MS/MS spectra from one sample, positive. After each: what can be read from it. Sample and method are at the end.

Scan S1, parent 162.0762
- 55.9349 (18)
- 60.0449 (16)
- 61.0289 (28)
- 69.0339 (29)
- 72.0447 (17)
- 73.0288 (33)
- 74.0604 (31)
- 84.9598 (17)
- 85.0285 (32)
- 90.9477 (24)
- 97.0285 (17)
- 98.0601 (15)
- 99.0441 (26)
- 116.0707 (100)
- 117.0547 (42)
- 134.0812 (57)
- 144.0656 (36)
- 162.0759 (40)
Ion formula C6H12NO4+; adduct and structure open. Estimated probability 1.00. Observed at 9.1 min.
Annotated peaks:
  60.0449 C2H6NO+
  61.0289 C2H5O2+
  69.0339 C4H5O+
  72.0447 C3H6NO+
  73.0288 C3H5O2+
  74.0604 C3H8NO+
  85.0285 C4H5O2+
  97.0285 C5H5O2+
  98.0601 C5H8NO+
  99.0441 C5H7O2+
  116.0707 C5H10NO2+
  117.0547 C5H9O3+
  134.0812 C5H12NO3+
  144.0656 C6H10NO3+
  162.0759 precursor

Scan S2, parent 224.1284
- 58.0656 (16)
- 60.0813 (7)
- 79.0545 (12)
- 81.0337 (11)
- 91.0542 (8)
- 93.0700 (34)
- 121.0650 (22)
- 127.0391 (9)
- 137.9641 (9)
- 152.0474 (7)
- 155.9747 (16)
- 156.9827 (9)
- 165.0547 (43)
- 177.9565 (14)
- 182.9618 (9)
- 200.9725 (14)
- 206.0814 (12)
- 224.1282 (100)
Ion formula C12H18NO3+; adduct and structure open. Estimated probability 1.00. Observed at 9.1 min.
Annotated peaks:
  58.0656 C3H8N+
  60.0813 C3H10N+
  79.0545 C6H7+
  81.0337 C5H5O+
  91.0542 C7H7+
  93.0700 C7H9+
  121.0650 C8H9O+
  127.0391 C6H7O3+
  152.0474 C8H8O3+•
  165.0547 C9H9O3+
  224.1282 precursor

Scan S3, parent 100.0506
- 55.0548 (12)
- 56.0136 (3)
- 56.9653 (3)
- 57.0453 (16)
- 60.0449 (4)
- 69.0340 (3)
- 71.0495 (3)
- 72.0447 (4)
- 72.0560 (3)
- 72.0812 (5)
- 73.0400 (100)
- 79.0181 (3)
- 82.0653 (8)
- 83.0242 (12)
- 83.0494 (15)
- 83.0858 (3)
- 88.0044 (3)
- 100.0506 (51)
Likely formula C3H5N3O ([M+H]+, ion C3H6N3O+). Estimated probability 0.98. Observed at 9.2 min.
Candidates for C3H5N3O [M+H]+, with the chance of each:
  cyanomethylurea, N#CCNC(N)=O (0.13)
  5-amino-1H-imidazol-4-ol, Nc1[nH]cnc1O (0.07)
  N=C1OC(=N)C1N (in silico) (0.06)
  4-amino-1,3-dihydroimidazol-2-one, Nc1c[nH]c(=O)[nH]1 (0.05)
  2,5-dihydro-1H-1,3,5-triazin-6-one, O=C1NC=NCN1 (0.05)
  not listed (0.64)
Annotated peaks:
  57.0453 C2H5N2+
  60.0449 C2H6NO+
  73.0400 C2H5N2O+
  83.0242 C3H3N2O+
  100.0506 precursor

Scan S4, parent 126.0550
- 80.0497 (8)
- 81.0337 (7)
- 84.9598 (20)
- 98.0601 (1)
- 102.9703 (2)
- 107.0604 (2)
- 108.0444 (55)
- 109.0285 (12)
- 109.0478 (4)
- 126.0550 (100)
Likely formula C6H7NO2 ([M+H]+, ion C6H8NO2+). Estimated probability 0.96. Observed at 9.2 min.
Candidates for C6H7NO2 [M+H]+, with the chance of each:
  4-aminobenzene-1,3-diol, Nc1ccc(O)cc1O (0.04)
  4-Aminocatechol, Nc1ccc(O)c(O)c1 (0.04)
  3-aminobenzene-1,2-diol, Nc1cccc(O)c1O (0.04)
  2-aminobenzene-1,3-diol, Nc1c(O)cccc1O (0.04)
  aminohydroquinone, Nc1cc(O)ccc1O (0.04)
  not listed (0.80)
Annotated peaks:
  80.0497 C5H6N+
  81.0337 C5H5O+
  108.0444 C6H6NO+
  109.0285 C6H5O2+
  126.0550 precursor

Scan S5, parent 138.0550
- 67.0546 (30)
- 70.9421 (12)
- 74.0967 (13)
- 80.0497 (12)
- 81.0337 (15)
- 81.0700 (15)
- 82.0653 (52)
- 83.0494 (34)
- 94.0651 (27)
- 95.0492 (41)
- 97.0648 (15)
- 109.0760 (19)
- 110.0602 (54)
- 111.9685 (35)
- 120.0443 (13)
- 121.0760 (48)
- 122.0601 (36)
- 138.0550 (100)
Ion formula C7H8NO2+; adduct and structure open. Estimated probability 0.99. Observed at 9.2 min.
Annotated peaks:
  67.0546 C5H7+
  80.0497 C5H6N+
  81.0337 C5H5O+
  82.0653 C5H8N+
  83.0494 C5H7O+
  94.0651 C6H8N+
  95.0492 C6H7O+
  110.0602 C6H8NO+
  120.0443 C7H6NO+
  138.0550 precursor

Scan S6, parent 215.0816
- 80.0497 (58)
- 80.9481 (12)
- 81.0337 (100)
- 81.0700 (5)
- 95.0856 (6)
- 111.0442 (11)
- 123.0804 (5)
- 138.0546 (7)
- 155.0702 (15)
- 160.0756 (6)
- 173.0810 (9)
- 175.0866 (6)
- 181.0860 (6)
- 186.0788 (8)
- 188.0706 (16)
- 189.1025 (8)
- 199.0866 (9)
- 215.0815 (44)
Ion formula C12H11N2O2+; adduct and structure open. Estimated probability 0.98. Observed at 9.2 min.
Annotated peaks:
  80.0497 C5H6N+
  81.0337 C5H5O+
  111.0442 C6H7O2+
  138.0546 C7H8NO2+
  160.0756 C10H10NO+
  188.0706 C11H10NO2+
  215.0815 precursor

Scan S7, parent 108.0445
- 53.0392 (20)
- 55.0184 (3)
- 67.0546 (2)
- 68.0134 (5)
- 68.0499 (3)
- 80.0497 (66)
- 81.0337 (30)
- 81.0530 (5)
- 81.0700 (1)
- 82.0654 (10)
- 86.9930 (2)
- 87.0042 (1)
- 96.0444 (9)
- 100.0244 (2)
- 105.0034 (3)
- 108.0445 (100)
Ion formula C6H6NO+; adduct and structure open. Estimated probability 0.99. Observed at 9.2 min.
Candidates, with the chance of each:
  3-amino-4-hydroxycyclohexa-2,5-dien-1-one, NC1=CC(=O)C=CC1O as [M+H-H2O]+ (0.06)
  Pyridine-3-carbaldehyde, O=Cc1cccnc1 as [M+H]+ (0.05)
  not listed (0.89)
Annotated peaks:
  53.0392 C4H5+
  55.0184 C3H3O+
  68.0134 C3H2NO+
  80.0497 C5H6N+
  81.0337 C5H5O+
  108.0445 precursor

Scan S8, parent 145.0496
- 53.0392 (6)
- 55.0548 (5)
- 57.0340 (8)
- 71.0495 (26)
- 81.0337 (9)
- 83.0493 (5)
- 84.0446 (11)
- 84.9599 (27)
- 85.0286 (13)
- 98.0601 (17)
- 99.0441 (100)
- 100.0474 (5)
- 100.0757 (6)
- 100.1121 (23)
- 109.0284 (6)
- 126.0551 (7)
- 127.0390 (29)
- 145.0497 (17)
Ion formula C6H9O4+; adduct and structure open. Estimated probability 1.00. Observed at 9.2 min.
Annotated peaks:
  53.0392 C4H5+
  55.0548 C4H7+
  57.0340 C3H5O+
  71.0495 C4H7O+
  81.0337 C5H5O+
  83.0493 C5H7O+
  85.0286 C4H5O2+
  99.0441 C5H7O2+
  109.0284 C6H5O2+
  127.0390 C6H7O3+
  145.0497 precursor

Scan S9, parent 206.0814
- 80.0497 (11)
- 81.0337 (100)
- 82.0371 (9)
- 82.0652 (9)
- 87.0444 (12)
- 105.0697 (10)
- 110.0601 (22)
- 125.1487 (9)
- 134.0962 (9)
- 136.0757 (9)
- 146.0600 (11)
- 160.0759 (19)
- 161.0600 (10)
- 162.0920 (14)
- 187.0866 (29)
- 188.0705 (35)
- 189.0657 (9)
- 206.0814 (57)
Likely formula C11H11NO3 ([M+H]+, ion C11H12NO3+). Estimated probability 0.73. Observed at 9.2 min.
Candidates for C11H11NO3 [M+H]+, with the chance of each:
  N,N-bis(furan-2-ylmethyl)formamide, O=CN(Cc1ccco1)Cc1ccco1 (0.13)
  furan-2-ylmethyl 4-cyano-2-methylidenebutanoate, C=C(CCC#N)C(=O)OCc1ccco1 (0.04)
  O=C(CO)c1cccn1Cc1ccco1 (in silico) (0.03)
  not listed (0.80)
Annotated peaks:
  80.0497 C5H6N+
  81.0337 C5H5O+
  82.0652 C5H8N+
  87.0444 C4H7O2+
  105.0697 C8H9+
  110.0601 C6H8NO+
  134.0962 C9H12N+
  136.0757 C8H10NO+
  146.0600 C9H8NO+
  160.0759 C10H10NO+
  161.0600 C10H9O2+
  162.0920 C10H12NO+
  188.0705 C11H10NO2+
  206.0814 precursor

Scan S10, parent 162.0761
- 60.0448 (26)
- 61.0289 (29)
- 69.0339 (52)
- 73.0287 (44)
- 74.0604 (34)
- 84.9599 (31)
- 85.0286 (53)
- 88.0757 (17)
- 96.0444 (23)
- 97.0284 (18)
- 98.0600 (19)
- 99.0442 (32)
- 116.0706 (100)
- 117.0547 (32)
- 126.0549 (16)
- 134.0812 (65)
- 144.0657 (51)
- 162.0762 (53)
Ion formula C6H12NO4+; adduct and structure open. Estimated probability 1.00. Observed at 9.3 min.
Annotated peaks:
  60.0448 C2H6NO+
  61.0289 C2H5O2+
  69.0339 C4H5O+
  73.0287 C3H5O2+
  74.0604 C3H8NO+
  85.0286 C4H5O2+
  88.0757 C4H10NO+
  96.0444 C5H6NO+
  97.0284 C5H5O2+
  98.0600 C5H8NO+
  99.0442 C5H7O2+
  116.0706 C5H10NO2+
  117.0547 C5H9O3+
  126.0549 C6H8NO2+
  134.0812 C5H12NO3+
  144.0657 C6H10NO3+
  162.0762 precursor

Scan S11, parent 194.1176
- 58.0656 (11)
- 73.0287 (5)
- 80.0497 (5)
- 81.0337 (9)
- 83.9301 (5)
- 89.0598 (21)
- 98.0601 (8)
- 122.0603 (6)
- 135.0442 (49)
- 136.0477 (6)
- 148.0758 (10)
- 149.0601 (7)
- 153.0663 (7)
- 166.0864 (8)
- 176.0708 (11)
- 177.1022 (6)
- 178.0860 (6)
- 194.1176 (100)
Ion formula C11H16NO2+; adduct and structure open. Estimated probability 0.99. Observed at 9.3 min.
Candidates, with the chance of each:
  (3-carboxyphenyl)methyl-trimethylazanium, C[N+](C)(C)Cc1cccc(C(=O)O)c1 as [M]+ (0.16)
  (4-carboxyphenyl)methyl-trimethylazanium, C[N+](C)(C)Cc1ccc(C(=O)O)cc1 as [M]+ (0.15)
  1,3-Benzodioxolylbutanamine, CCC(N)Cc1ccc2c(c1)OCO2 as [M+H]+ (0.08)
  C[N+](C)(C)Cc1ccc2c(c1)OCO2 as [M]+ (in silico) (0.03)
  not listed (0.58)
Annotated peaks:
  58.0656 C3H8N+
  73.0287 C3H5O2+
  80.0497 C5H6N+
  81.0337 C5H5O+
  98.0601 C5H8NO+
  122.0603 C7H8NO+
  135.0442 C8H7O2+
  148.0758 C9H10NO+
  149.0601 C9H9O2+
  166.0864 C9H12NO2+
  178.0860 C10H12NO2+
  194.1176 precursor

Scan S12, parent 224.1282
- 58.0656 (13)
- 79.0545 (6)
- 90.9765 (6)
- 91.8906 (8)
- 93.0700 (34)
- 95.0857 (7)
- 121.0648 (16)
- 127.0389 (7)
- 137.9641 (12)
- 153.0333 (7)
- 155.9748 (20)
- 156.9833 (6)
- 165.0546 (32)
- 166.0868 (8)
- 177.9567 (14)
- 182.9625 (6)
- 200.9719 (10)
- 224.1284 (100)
Ion formula C12H18NO3+; adduct and structure open. Estimated probability 1.00. Observed at 9.3 min.
Annotated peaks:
  58.0656 C3H8N+
  79.0545 C6H7+
  93.0700 C7H9+
  95.0857 C7H11+
  121.0648 C8H9O+
  127.0389 C6H7O3+
  165.0546 C9H9O3+
  166.0868 C9H12NO2+
  224.1284 precursor

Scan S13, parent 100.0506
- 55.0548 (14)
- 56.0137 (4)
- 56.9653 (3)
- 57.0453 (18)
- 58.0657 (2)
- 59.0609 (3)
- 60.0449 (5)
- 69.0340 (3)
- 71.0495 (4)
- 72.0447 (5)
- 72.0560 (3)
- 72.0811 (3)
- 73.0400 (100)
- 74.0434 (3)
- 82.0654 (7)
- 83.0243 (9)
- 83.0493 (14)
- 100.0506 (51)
Likely formula C3H5N3O ([M+H]+, ion C3H6N3O+). Estimated probability 0.98. Observed at 9.4 min.
Candidates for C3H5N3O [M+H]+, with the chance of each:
  cyanomethylurea, N#CCNC(N)=O (0.13)
  5-amino-1H-imidazol-4-ol, Nc1[nH]cnc1O (0.07)
  N=C1OC(=N)C1N (in silico) (0.06)
  4-amino-1,3-dihydroimidazol-2-one, Nc1c[nH]c(=O)[nH]1 (0.05)
  2,5-dihydro-1H-1,3,5-triazin-6-one, O=C1NC=NCN1 (0.05)
  not listed (0.64)
Annotated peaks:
  57.0453 C2H5N2+
  60.0449 C2H6NO+
  73.0400 C2H5N2O+
  83.0243 C3H3N2O+
  100.0506 precursor

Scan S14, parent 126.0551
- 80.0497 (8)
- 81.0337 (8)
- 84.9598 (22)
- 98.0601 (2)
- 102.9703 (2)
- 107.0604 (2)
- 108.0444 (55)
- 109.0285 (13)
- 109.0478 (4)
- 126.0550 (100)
Likely formula C6H7NO2 ([M+H]+, ion C6H8NO2+). Likely class: Phenols. Estimated probability 0.96. Observed at 9.4 min.
Candidates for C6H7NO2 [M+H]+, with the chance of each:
  4-aminobenzene-1,3-diol, Nc1ccc(O)cc1O (0.04)
  4-Aminocatechol, Nc1ccc(O)c(O)c1 (0.04)
  3-aminobenzene-1,2-diol, Nc1cccc(O)c1O (0.04)
  2-aminobenzene-1,3-diol, Nc1c(O)cccc1O (0.04)
  aminohydroquinone, Nc1cc(O)ccc1O (0.04)
  not listed (0.80)
Annotated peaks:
  80.0497 C5H6N+
  81.0337 C5H5O+
  108.0444 C6H6NO+
  109.0285 C6H5O2+
  126.0550 precursor

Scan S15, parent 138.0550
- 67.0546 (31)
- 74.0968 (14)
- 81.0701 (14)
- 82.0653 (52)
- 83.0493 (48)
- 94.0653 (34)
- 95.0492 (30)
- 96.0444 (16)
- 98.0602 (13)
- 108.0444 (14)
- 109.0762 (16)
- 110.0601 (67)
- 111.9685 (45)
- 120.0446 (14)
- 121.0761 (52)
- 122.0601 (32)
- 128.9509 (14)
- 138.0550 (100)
Ion formula C7H8NO2+; adduct and structure open. Estimated probability 0.99. Observed at 9.4 min.
Annotated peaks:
  67.0546 C5H7+
  82.0653 C5H8N+
  83.0493 C5H7O+
  94.0653 C6H8N+
  95.0492 C6H7O+
  96.0444 C5H6NO+
  108.0444 C6H6NO+
  110.0601 C6H8NO+
  120.0446 C7H6NO+
  138.0550 precursor

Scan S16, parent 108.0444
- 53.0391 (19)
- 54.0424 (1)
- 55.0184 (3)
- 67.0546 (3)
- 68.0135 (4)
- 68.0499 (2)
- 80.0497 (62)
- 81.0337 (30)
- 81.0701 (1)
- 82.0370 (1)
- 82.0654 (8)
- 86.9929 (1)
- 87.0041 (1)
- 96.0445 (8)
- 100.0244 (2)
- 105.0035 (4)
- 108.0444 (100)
Ion formula C6H6NO+; adduct and structure open. Estimated probability 0.99. Observed at 9.4 min.
Candidates, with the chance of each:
  3-amino-4-hydroxycyclohexa-2,5-dien-1-one, NC1=CC(=O)C=CC1O as [M+H-H2O]+ (0.06)
  Pyridine-3-carbaldehyde, O=Cc1cccnc1 as [M+H]+ (0.05)
  not listed (0.89)
Annotated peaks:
  53.0391 C4H5+
  55.0184 C3H3O+
  68.0135 C3H2NO+
  80.0497 C5H6N+
  81.0337 C5H5O+
  108.0444 precursor

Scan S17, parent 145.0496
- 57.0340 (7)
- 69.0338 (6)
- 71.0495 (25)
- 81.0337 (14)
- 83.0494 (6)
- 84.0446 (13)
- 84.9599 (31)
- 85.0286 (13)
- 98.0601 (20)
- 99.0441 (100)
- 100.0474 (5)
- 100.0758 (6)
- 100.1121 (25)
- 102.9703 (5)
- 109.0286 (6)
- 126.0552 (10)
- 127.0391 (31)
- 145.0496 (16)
Ion formula C6H9O4+; adduct and structure open. Estimated probability 1.00. Observed at 9.4 min.
Annotated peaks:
  57.0340 C3H5O+
  69.0338 C4H5O+
  71.0495 C4H7O+
  81.0337 C5H5O+
  83.0494 C5H7O+
  85.0286 C4H5O2+
  99.0441 C5H7O2+
  109.0286 C6H5O2+
  127.0391 C6H7O3+
  145.0496 precursor

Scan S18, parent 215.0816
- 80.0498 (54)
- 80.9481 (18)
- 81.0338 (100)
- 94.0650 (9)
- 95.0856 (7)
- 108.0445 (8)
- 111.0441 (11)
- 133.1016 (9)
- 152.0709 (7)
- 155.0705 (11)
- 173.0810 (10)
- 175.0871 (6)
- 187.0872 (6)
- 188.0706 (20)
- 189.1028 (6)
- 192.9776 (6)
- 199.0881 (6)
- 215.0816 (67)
Ion formula C12H11N2O2+; adduct and structure open. Estimated probability 0.98. Observed at 9.5 min.
Annotated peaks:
  80.0498 C5H6N+
  81.0338 C5H5O+
  94.0650 C6H8N+
  108.0445 C6H6NO+
  111.0441 C6H7O2+
  187.0872 C11H11N2O+
  188.0706 C11H10NO2+
  215.0816 precursor

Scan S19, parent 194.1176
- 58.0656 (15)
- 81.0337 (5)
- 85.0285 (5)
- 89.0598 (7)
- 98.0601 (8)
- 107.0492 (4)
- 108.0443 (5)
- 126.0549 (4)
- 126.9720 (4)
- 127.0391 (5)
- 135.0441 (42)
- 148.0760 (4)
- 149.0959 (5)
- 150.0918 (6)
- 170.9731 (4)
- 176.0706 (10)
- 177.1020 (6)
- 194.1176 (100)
Ion formula C11H16NO2+; adduct and structure open. Estimated probability 0.99. Observed at 9.5 min.
Annotated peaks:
  58.0656 C3H8N+
  81.0337 C5H5O+
  85.0285 C4H5O2+
  98.0601 C5H8NO+
  107.0492 C7H7O+
  108.0443 C6H6NO+
  126.0549 C6H8NO2+
  135.0441 C8H7O2+
  148.0760 C9H10NO+
  149.0959 C10H13O+
  150.0918 C9H12NO+
  194.1176 precursor

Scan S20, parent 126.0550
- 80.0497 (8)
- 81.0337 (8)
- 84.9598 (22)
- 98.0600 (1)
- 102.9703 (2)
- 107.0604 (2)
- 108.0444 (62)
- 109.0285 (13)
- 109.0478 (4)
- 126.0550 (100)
Likely formula C6H7NO2 ([M+H]+, ion C6H8NO2+). Estimated probability 0.96. Observed at 9.5 min.
Candidates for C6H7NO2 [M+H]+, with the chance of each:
  4-aminobenzene-1,3-diol, Nc1ccc(O)cc1O (0.07)
  4-Aminocatechol, Nc1ccc(O)c(O)c1 (0.07)
  3-aminobenzene-1,2-diol, Nc1cccc(O)c1O (0.07)
  2-aminobenzene-1,3-diol, Nc1c(O)cccc1O (0.05)
  aminohydroquinone, Nc1cc(O)ccc1O (0.04)
  not listed (0.70)
Annotated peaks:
  80.0497 C5H6N+
  81.0337 C5H5O+
  108.0444 C6H6NO+
  109.0285 C6H5O2+
  126.0550 precursor

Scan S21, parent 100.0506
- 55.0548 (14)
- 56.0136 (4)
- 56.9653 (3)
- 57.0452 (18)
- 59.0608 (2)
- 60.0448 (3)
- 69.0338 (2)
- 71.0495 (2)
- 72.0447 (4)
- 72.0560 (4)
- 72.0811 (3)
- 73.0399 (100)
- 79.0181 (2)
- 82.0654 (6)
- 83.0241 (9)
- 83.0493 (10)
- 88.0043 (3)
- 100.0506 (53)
Likely formula C3H5N3O ([M+H]+, ion C3H6N3O+). Estimated probability 0.98. Observed at 9.5 min.
Candidates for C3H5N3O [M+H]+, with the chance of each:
  cyanomethylurea, N#CCNC(N)=O (0.13)
  5-amino-1H-imidazol-4-ol, Nc1[nH]cnc1O (0.07)
  N=C1OC(=N)C1N (in silico) (0.06)
  4-amino-1,3-dihydroimidazol-2-one, Nc1c[nH]c(=O)[nH]1 (0.05)
  2,5-dihydro-1H-1,3,5-triazin-6-one, O=C1NC=NCN1 (0.05)
  not listed (0.64)
Annotated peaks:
  56.0136 C2H2NO+
  57.0452 C2H5N2+
  73.0399 C2H5N2O+
  83.0241 C3H3N2O+
  100.0506 precursor

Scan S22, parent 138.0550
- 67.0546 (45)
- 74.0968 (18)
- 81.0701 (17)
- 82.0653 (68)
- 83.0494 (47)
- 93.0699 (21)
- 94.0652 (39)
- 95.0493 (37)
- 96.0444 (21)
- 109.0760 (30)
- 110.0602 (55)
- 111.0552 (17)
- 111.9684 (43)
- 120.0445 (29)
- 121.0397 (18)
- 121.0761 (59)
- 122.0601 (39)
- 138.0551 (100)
Ion formula C7H8NO2+; adduct and structure open. Estimated probability 0.99. Observed at 9.5 min.
Annotated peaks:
  67.0546 C5H7+
  82.0653 C5H8N+
  83.0494 C5H7O+
  94.0652 C6H8N+
  95.0493 C6H7O+
  96.0444 C5H6NO+
  110.0602 C6H8NO+
  120.0445 C7H6NO+
  138.0551 precursor

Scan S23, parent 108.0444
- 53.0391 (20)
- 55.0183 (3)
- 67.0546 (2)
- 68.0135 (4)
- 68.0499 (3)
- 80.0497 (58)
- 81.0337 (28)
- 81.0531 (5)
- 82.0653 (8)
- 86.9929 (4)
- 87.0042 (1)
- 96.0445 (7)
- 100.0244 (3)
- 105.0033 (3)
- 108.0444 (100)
Ion formula C6H6NO+; adduct and structure open. Estimated probability 0.99. Observed at 9.6 min.
Candidates, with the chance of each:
  3-amino-4-hydroxycyclohexa-2,5-dien-1-one, NC1=CC(=O)C=CC1O as [M+H-H2O]+ (0.12)
  Pyridine-3-carbaldehyde, O=Cc1cccnc1 as [M+H]+ (0.05)
  not listed (0.83)
Annotated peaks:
  53.0391 C4H5+
  55.0183 C3H3O+
  68.0135 C3H2NO+
  80.0497 C5H6N+
  81.0337 C5H5O+
  108.0444 precursor

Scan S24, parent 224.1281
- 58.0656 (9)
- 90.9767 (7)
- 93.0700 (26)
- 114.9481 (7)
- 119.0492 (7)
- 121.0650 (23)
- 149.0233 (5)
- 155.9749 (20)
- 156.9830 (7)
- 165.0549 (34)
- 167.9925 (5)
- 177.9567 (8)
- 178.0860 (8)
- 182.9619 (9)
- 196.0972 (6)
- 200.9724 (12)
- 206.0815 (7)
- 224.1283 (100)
Ion formula C12H18NO3+; adduct and structure open. Estimated probability 1.00. Observed at 9.6 min.
Annotated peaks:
  58.0656 C3H8N+
  93.0700 C7H9+
  119.0492 C8H7O+
  121.0650 C8H9O+
  165.0549 C9H9O3+
  178.0860 C10H12NO2+
  196.0972 C10H14NO3+
  224.1283 precursor

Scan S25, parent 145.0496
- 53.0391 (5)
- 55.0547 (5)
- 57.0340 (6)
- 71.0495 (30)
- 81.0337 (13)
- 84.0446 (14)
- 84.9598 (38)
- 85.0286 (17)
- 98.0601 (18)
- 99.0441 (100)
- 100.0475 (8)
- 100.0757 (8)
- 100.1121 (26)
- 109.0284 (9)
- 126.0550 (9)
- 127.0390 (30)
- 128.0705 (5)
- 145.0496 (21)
Ion formula C6H9O4+; adduct and structure open. Estimated probability 1.00. Observed at 9.6 min.
Annotated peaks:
  53.0391 C4H5+
  55.0547 C4H7+
  57.0340 C3H5O+
  71.0495 C4H7O+
  81.0337 C5H5O+
  85.0286 C4H5O2+
  99.0441 C5H7O2+
  109.0284 C6H5O2+
  127.0390 C6H7O3+
  145.0496 precursor

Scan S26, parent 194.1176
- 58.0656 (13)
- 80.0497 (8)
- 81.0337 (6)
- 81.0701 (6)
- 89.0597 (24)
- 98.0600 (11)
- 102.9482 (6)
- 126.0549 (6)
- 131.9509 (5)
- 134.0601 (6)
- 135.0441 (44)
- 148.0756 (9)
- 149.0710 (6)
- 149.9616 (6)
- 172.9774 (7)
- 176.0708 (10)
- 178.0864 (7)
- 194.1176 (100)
Ion formula C11H16NO2+; adduct and structure open. Estimated probability 0.99. Observed at 9.7 min.
Candidates, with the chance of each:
  (3-carboxyphenyl)methyl-trimethylazanium, C[N+](C)(C)Cc1cccc(C(=O)O)c1 as [M]+ (0.16)
  (4-carboxyphenyl)methyl-trimethylazanium, C[N+](C)(C)Cc1ccc(C(=O)O)cc1 as [M]+ (0.15)
  1,3-Benzodioxolylbutanamine, CCC(N)Cc1ccc2c(c1)OCO2 as [M+H]+ (0.08)
  C[N+](C)(C)Cc1ccc2c(c1)OCO2 as [M]+ (in silico) (0.03)
  not listed (0.58)
Annotated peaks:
  58.0656 C3H8N+
  80.0497 C5H6N+
  81.0337 C5H5O+
  81.0701 C6H9+
  98.0600 C5H8NO+
  126.0549 C6H8NO2+
  134.0601 C8H8NO+
  135.0441 C8H7O2+
  148.0756 C9H10NO+
  178.0864 C10H12NO2+
  194.1176 precursor

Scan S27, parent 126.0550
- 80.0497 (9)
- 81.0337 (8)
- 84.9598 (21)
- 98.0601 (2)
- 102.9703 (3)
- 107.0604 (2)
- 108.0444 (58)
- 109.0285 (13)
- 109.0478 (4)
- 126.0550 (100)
Likely formula C6H7NO2 ([M+H]+, ion C6H8NO2+). Estimated probability 0.96. Observed at 9.7 min.
Candidates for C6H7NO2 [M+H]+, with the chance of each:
  4-aminobenzene-1,3-diol, Nc1ccc(O)cc1O (0.04)
  4-Aminocatechol, Nc1ccc(O)c(O)c1 (0.04)
  3-aminobenzene-1,2-diol, Nc1cccc(O)c1O (0.04)
  2-aminobenzene-1,3-diol, Nc1c(O)cccc1O (0.04)
  aminohydroquinone, Nc1cc(O)ccc1O (0.04)
  not listed (0.80)
Annotated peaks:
  80.0497 C5H6N+
  81.0337 C5H5O+
  108.0444 C6H6NO+
  109.0285 C6H5O2+
  126.0550 precursor

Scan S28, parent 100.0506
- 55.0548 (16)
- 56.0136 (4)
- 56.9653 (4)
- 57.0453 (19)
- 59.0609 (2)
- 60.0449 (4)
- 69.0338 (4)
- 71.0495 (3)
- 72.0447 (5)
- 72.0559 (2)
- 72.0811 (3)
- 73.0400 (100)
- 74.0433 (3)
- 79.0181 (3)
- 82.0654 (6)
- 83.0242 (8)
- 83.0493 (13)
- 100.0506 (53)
Likely formula C3H5N3O ([M+H]+, ion C3H6N3O+). Estimated probability 0.98. Observed at 9.7 min.
Candidates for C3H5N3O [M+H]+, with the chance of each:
  cyanomethylurea, N#CCNC(N)=O (0.13)
  5-amino-1H-imidazol-4-ol, Nc1[nH]cnc1O (0.07)
  N=C1OC(=N)C1N (in silico) (0.06)
  4-amino-1,3-dihydroimidazol-2-one, Nc1c[nH]c(=O)[nH]1 (0.05)
  2,5-dihydro-1H-1,3,5-triazin-6-one, O=C1NC=NCN1 (0.05)
  not listed (0.64)
Annotated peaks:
  57.0453 C2H5N2+
  60.0449 C2H6NO+
  73.0400 C2H5N2O+
  83.0242 C3H3N2O+
  100.0506 precursor

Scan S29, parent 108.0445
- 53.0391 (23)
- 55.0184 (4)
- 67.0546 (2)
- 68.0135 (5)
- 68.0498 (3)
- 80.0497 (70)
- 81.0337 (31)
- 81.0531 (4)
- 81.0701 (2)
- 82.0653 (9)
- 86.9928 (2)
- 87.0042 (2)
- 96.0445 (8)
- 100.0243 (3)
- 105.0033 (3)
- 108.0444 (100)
Ion formula C6H6NO+; adduct and structure open. Estimated probability 0.99. Observed at 9.7 min.
Candidates, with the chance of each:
  3-amino-4-hydroxycyclohexa-2,5-dien-1-one, NC1=CC(=O)C=CC1O as [M+H-H2O]+ (0.06)
  Pyridine-3-carbaldehyde, O=Cc1cccnc1 as [M+H]+ (0.05)
  not listed (0.89)
Annotated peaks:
  53.0391 C4H5+
  55.0184 C3H3O+
  68.0135 C3H2NO+
  80.0497 C5H6N+
  81.0337 C5H5O+
  108.0444 precursor

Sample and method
Sample origin: Homo sapiens
MS platform: Q Exactive
Sample: material: human milk
Tags: Human milk, Breastmilk
Accession: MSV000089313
